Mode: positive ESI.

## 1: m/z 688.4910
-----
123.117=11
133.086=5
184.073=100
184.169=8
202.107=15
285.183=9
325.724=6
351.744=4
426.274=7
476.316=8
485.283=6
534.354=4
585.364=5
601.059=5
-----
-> Ion formula C37H71NO8P+; adduct and structure open. Class: Glycerophospholipids. Confidence 0.97. RT 6.2 min. Collision energy 30.
Annotated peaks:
- 123.117 C9H15+
- 184.073 C5H15NO4P+
- 184.169 C11H22NO+
- 202.107 C9H16NO4+
- 534.354 C27H53NO7P+

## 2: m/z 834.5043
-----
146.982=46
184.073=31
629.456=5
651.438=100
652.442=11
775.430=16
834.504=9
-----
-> Best ion formula, uncertain: C47H74NNaO8P+. RT 6.0 min. Collision energy 30.
Annotated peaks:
- 146.982 C2H5NaO4P+
- 629.456 C42H61O4+
- 775.430 C44H65NaO8P+
- 834.504 C47H74NNaO8P+ precursor

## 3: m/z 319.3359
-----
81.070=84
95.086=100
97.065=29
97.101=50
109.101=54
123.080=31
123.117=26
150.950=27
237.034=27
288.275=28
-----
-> Ion formula C23H43+; adduct and structure open. Confidence 0.99. RT 6.3 min. Collision energy 30.
Annotated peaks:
- 81.070 C6H9+
- 95.086 C7H11+
- 97.101 C7H13+
- 109.101 C8H13+
- 123.117 C9H15+

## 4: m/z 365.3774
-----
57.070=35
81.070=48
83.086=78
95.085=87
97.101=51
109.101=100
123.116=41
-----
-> Best ion formula, uncertain: C25H49O+. Confidence 0.83. RT 6.6 min. Collision energy 30.
Annotated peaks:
- 57.070 C4H9+
- 81.070 C6H9+
- 83.086 C6H11+
- 95.085 C7H11+
- 97.101 C7H13+
- 109.101 C8H13+
- 123.116 C9H15+

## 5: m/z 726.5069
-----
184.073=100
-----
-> Likely formula C40H72NO8P ([M+H]+, ion C40H73NO8P+). Class: Glycerophospholipids. Confidence 1.00. RT 6.8 min. Collision energy 30.
Annotated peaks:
- 184.073 C5H15NO4P+

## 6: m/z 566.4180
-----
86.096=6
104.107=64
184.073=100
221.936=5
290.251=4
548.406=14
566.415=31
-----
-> Fragments are those of a lysophosphatidylcholine. Mass fits LPC 21:0, C29H60NO7P, as [M+H]+. RT 5.5 min. Collision energy 30.
Annotated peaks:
- 86.096 C5H12N+
- 104.107 C5H14NO+
- 184.073 C5H15NO4P+
- 548.406 C29H59NO6P+
- 566.415 C29H61NO7P+ precursor

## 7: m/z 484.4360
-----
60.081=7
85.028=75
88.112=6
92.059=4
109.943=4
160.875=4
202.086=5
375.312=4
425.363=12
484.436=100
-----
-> [M+H]+ of CAR 22:0, C29H57NO4 (rule-based lipid annotation). RT 5.9 min. Collision energy 30.
Annotated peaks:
- 60.081 C3H10N+
- 85.028 C4H5O2+
- 88.112 C5H14N+
- 484.436 C29H58NO4+ precursor

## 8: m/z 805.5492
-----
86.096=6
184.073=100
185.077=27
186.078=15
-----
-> Ion formula C45H78N2O8P+; adduct and structure open. This ion alone may not settle the call. Confidence 0.92. RT 6.7 min. Collision energy 30.
Annotated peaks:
- 86.096 C5H12N+
- 184.073 C5H15NO4P+

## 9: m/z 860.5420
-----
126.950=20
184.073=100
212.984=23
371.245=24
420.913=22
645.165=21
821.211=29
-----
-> Ion formula C46H80NNaO10P+; adduct and structure open. This ion alone may not settle the call. Confidence 0.96. RT 6.6 min. Collision energy 30.
Annotated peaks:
- 371.245 C23H33NO3+•

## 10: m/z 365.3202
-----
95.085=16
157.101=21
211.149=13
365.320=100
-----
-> Ion formula C27H41+; adduct and structure open. This ion alone may not settle the call. Confidence 0.95. RT 6.3 min. Collision energy 30.
Annotated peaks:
- 95.085 C7H11+
- 157.101 C12H13+
- 365.320 C27H41+ precursor

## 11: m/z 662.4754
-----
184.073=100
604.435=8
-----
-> Level 3: PC 27:1 | C35H68NO8P | [M+H]+. RT 6.2 min. Collision energy 30.
Annotated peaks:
- 184.073 C5H15NO4P+

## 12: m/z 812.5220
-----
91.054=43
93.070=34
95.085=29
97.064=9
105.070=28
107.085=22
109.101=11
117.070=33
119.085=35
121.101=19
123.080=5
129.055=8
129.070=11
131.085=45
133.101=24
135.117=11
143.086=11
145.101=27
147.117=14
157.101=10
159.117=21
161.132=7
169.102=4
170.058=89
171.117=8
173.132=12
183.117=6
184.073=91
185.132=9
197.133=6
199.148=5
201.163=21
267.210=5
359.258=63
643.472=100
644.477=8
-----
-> Ion formula C47H75NO8P+; adduct and structure open. Class: Glycerophospholipids. Confidence 1.00. RT 6.9 min. Collision energy 30.
Annotated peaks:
- 91.054 C7H7+
- 93.070 C7H9+
- 95.085 C7H11+
- 97.064 C6H9O+
- 105.070 C8H9+
- 107.085 C8H11+
- 109.101 C8H13+
- 117.070 C9H9+
- 119.085 C9H11+
- 121.101 C9H13+
- 123.080 C8H11O+
- 129.055 C6H9O3+
- 129.070 C10H9+
- 131.085 C10H11+
- 133.101 C10H13+
- 135.117 C10H15+
- 143.086 C11H11+
- 145.101 C11H13+
- 147.117 C11H15+
- 157.101 C12H13+
- 159.117 C12H15+
- 161.132 C12H17+
- 169.102 C13H13+
- 170.058 C4H13NO4P+
- 171.117 C13H15+
- 173.132 C13H17+
- 183.117 C14H15+
- 184.073 C5H15NO4P+
- 185.132 C14H17+
- 199.148 C15H19+
- 201.163 C15H21+
- 267.210 C20H27+
- 359.258 C23H35O3+
- 643.472 C43H63O4+

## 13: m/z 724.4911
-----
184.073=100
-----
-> Likely formula C40H70NO8P ([M+H]+, ion C40H71NO8P+). Class: Glycerophospholipids. Confidence 0.98. RT 5.9 min. Collision energy 30.
Annotated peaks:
- 184.073 C5H15NO4P+

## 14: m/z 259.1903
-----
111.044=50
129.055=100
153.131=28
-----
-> Ion formula C14H27O4+; adduct and structure open. Confidence 0.99. RT 5.6 min. Collision energy 30.
Possible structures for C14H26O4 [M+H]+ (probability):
- dibutyladipate, CCCCOC(=O)CCCCC(=O)OCCCC, p=13%
- Diisobutyl adipate, CC(C)COC(=O)CCCCC(=O)OCC(C)C, p=10%
- not listed, p=77%
Annotated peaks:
- 111.044 C6H7O2+
- 129.055 C6H9O3+

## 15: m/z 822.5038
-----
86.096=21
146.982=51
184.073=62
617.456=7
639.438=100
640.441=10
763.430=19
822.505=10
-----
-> Likely formula C46H74NO8P ([M+Na]+, ion C46H74NNaO8P+). Class: Glycerophospholipids. Confidence 0.97. RT 6.1 min. Collision energy 30.
Annotated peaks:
- 86.096 C5H12N+
- 146.982 C2H5NaO4P+
- 617.456 C41H61O4+
- 763.430 C43H65NaO8P+
- 822.505 C46H74NNaO8P+ precursor

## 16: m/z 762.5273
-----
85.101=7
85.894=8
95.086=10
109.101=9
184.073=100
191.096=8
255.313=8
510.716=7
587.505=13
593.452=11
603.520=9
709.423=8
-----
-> Likely formula C40H76NO10P ([M+H]+, ion C40H77NO10P+). Class: Glycerophospholipids. Confidence 0.92. RT 6.9 min. Collision energy 30.
Annotated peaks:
- 85.101 C6H13+
- 95.086 C7H11+
- 109.101 C8H13+
- 184.073 C5H15NO4P+
- 593.452 C32H66O7P+

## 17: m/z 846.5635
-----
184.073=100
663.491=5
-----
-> Ion formula C46H82NNaO9P+; adduct and structure open. This ion alone may not settle the call. Confidence 0.93. RT 5.7 min. Collision energy 30.
Annotated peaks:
- 663.491 C34H73NaO8P+

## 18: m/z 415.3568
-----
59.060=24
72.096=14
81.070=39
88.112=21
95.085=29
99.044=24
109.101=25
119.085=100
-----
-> Ion formula C28H47O2+; adduct and structure open. Confidence 0.91. RT 5.7 min. Collision energy 30.
Annotated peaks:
- 81.070 C6H9+
- 95.085 C7H11+
- 99.044 C5H7O2+
- 109.101 C8H13+
- 119.085 C9H11+

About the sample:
Source: Caenorhabditis elegans
Instrument: Thermo Orbitrap ID-X Tribrid
Study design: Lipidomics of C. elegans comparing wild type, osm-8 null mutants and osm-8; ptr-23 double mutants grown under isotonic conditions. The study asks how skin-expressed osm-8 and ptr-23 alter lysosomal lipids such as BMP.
Material: whole worms (day 1 adults)
Method: positive mode lipidomics, C18
Medium: NGM plates with OP50, 51 mM NaCl
Time: day 1 adult
Genotype: wild type
Title: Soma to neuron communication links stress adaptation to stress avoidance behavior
